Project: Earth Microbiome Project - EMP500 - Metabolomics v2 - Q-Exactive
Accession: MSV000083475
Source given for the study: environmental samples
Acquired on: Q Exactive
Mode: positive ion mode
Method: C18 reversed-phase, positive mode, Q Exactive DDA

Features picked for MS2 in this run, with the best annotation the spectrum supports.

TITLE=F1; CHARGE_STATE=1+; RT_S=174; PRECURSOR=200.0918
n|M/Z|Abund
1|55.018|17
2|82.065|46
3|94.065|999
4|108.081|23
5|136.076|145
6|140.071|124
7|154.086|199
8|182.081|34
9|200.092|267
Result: The ion is C9H14NO4+.
Assigned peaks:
  200.092: C9H14NO4+ precursor
  154.086: C8H12NO2+ (CH2O2 lost)
  140.071: C7H10NO2+ (C2H4O2 lost)
  136.076: C8H10NO+ (CH2O2 + H2O lost)
  94.065: C6H8N+
  82.065: C5H8N+

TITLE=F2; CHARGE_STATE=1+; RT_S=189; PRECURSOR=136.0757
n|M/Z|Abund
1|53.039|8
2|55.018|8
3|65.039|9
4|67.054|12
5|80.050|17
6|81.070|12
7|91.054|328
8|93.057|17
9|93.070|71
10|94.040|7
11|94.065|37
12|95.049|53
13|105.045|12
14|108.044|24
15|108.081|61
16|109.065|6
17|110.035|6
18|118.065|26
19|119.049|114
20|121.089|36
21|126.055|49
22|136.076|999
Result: The ion is C8H10NO+. Possibly formed in the source.
Assigned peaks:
  136.076: C8H10NO+ precursor
  119.049: C8H7O+ (NH3 lost)
  118.065: C8H8N+ (H2O lost)
  108.081: C7H10N+ (CO lost)
  108.044: C6H6NO+ (C2H4 lost)
  95.049: C6H7O+ (C2H3N lost)
  94.065: C6H8N+ (C2H2O lost)
  93.070: C7H9+ (HNCO lost)
  91.054: C7H7+ (CH3NO lost)
  80.050: C5H6N+ (C3H4O lost)

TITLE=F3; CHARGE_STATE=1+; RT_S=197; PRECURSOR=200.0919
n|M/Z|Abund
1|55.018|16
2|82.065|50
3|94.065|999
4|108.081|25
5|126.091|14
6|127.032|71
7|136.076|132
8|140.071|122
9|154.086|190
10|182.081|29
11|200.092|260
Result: The ion is C9H14NO4+. Possibly formed in the source.
Assigned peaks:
  200.092: C9H14NO4+ precursor
  154.086: C8H12NO2+ (CH2O2 lost)
  140.071: C7H10NO2+ (C2H4O2 lost)
  136.076: C8H10NO+ (CH2O2 + H2O lost)
  94.065: C6H8N+
  82.065: C5H8N+

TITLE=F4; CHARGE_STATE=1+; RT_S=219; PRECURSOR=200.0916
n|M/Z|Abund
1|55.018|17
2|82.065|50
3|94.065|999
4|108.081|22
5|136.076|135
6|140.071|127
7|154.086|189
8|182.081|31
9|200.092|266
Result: The ion is C9H14NO4+. Possibly formed in the source.
Assigned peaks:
  200.092: C9H14NO4+ precursor
  154.086: C8H12NO2+ (CH2O2 lost)
  140.071: C7H10NO2+ (C2H4O2 lost)
  136.076: C8H10NO+ (CH2O2 + H2O lost)
  94.065: C6H8N+
  82.065: C5H8N+

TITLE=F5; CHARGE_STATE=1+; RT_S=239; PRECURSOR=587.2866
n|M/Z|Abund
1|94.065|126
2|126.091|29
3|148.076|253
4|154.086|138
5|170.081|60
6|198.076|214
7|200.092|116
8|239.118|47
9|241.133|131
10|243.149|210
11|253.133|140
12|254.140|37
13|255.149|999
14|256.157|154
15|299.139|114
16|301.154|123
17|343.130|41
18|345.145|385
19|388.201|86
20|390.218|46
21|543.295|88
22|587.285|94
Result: Likely formula C33H38N4O6 ([M+H]+, ion C33H39N4O6+). Class: Tetrapyrroles and derivatives.
Assigned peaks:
  587.285: C33H39N4O6+ precursor
  543.295: C32H39N4O4+ (CO2 lost)
  390.218: C24H28N3O2+
  388.201: C24H26N3O2+
  345.145: C18H21N2O5+
  343.130: C18H19N2O5+
  301.154: C17H21N2O3+
  299.139: C17H19N2O3+
  256.157: C16H20N2O+•
  255.149: C16H19N2O+
  253.133: C16H17N2O+
  243.149: C15H19N2O+
  241.133: C15H17N2O+
  239.118: C15H15N2O+
  200.092: C9H14NO4+
  198.076: C9H12NO4+
  170.081: C8H12NO3+
  154.086: C8H12NO2+
  148.076: C9H10NO+
  94.065: C6H8N+

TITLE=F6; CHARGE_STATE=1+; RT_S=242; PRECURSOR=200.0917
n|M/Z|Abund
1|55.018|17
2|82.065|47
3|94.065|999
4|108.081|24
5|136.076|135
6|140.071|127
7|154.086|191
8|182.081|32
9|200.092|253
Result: The ion is C9H14NO4+. Possibly formed in the source.
Assigned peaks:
  200.092: C9H14NO4+ precursor
  154.086: C8H12NO2+ (CH2O2 lost)
  140.071: C7H10NO2+ (C2H4O2 lost)
  136.076: C8H10NO+ (CH2O2 + H2O lost)
  94.065: C6H8N+
  82.065: C5H8N+

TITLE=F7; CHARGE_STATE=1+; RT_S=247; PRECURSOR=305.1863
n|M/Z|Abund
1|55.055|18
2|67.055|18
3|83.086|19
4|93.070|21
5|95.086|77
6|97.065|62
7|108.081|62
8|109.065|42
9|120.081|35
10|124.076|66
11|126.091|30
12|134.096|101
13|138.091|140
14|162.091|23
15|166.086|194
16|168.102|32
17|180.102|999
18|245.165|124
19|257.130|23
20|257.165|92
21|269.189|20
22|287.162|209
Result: The ion is C17H25N2O3+.
Assigned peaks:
  257.165: C16H21N2O+ (CH4O2 lost)
  245.165: C15H21N2O+ (C2H4O2 lost)
  180.102: C10H14NO2+
  166.086: C9H12NO2+
  138.091: C8H12NO+
  134.096: C9H12N+
  124.076: C7H10NO+
  109.065: C7H9O+
  108.081: C7H10N+
  97.065: C6H9O+
  95.086: C7H11+

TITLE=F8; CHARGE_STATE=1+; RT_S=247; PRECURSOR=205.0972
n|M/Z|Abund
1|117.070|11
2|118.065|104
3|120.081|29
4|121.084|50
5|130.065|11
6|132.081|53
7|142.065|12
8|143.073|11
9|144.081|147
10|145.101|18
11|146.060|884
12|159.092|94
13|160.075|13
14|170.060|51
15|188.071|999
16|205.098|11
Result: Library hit: Tryptophan; C11H12N2O2; [M+H]+; NC(Cc1c[nH]c2ccccc12)C(=O)O. The spectrum does not separate it from O=C(O)CNCc1c[nH]c2ccccc12. Class: Organoheterocyclic compounds > Indoles and derivatives.
Assigned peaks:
  205.098: C11H13N2O2+ precursor
  188.071: C11H10NO2+ (NH3 lost)
  170.060: C11H8NO+ (H2O + NH3 lost)
  160.075: C10H10NO+ (CH3NO lost)
  159.092: C10H11N2+ (CH2O2 lost)
  146.060: C9H8NO+ (C2H5NO lost)
  144.081: C10H10N+ (CH3NO2 lost)
  142.065: C10H8N+ (CH5NO2 lost)
  132.081: C9H10N+ (C2H3NO2 lost)
  130.065: C9H8N+ (C2H5NO2 lost)
  118.065: C8H8N+ (C3H5NO2 lost)

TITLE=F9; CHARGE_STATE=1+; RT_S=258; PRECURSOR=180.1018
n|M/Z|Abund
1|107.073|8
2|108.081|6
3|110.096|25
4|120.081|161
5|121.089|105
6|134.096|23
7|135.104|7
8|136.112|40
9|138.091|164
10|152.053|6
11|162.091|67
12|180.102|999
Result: The ion is C10H14NO2+.
Assigned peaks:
  180.102: C10H14NO2+ precursor
  162.091: C10H12NO+ (H2O lost)
  138.091: C8H12NO+ (C2H2O lost)
  136.112: C9H14N+ (CO2 lost)
  134.096: C9H12N+ (CH2O2 lost)
  121.089: C8H11N+•
  120.081: C8H10N+ (C2H4O2 lost)
  110.096: C7H12N+ (C3H2O2 lost)

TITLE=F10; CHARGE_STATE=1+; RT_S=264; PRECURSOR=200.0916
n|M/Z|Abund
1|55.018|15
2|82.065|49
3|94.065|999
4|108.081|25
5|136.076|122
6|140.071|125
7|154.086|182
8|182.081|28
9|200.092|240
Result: The ion is C9H14NO4+.
Assigned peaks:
  200.092: C9H14NO4+ precursor
  154.086: C8H12NO2+ (CH2O2 lost)
  140.071: C7H10NO2+ (C2H4O2 lost)
  136.076: C8H10NO+ (CH2O2 + H2O lost)
  94.065: C6H8N+
  82.065: C5H8N+

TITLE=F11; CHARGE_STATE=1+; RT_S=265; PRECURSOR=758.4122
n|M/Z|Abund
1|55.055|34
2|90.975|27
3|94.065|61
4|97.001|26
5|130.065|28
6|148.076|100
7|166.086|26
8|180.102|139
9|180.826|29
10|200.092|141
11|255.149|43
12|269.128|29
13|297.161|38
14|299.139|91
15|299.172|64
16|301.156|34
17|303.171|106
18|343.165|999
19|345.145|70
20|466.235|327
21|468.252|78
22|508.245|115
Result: Unknown.

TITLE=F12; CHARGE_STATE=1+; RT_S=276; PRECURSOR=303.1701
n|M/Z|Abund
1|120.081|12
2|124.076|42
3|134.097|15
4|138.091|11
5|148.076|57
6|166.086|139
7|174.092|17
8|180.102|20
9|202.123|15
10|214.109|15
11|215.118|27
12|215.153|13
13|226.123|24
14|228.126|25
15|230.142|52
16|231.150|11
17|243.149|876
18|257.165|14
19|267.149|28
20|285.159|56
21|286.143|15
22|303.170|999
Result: The ion is C17H23N2O3+. Class: Tetrapyrroles and derivatives.
Assigned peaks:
  303.170: C17H23N2O3+ precursor
  285.159: C17H21N2O2+ (H2O lost)
  243.149: C15H19N2O+ (C2H4O2 lost)
  166.086: C9H12NO2+
  148.076: C9H10NO+
  124.076: C7H10NO+
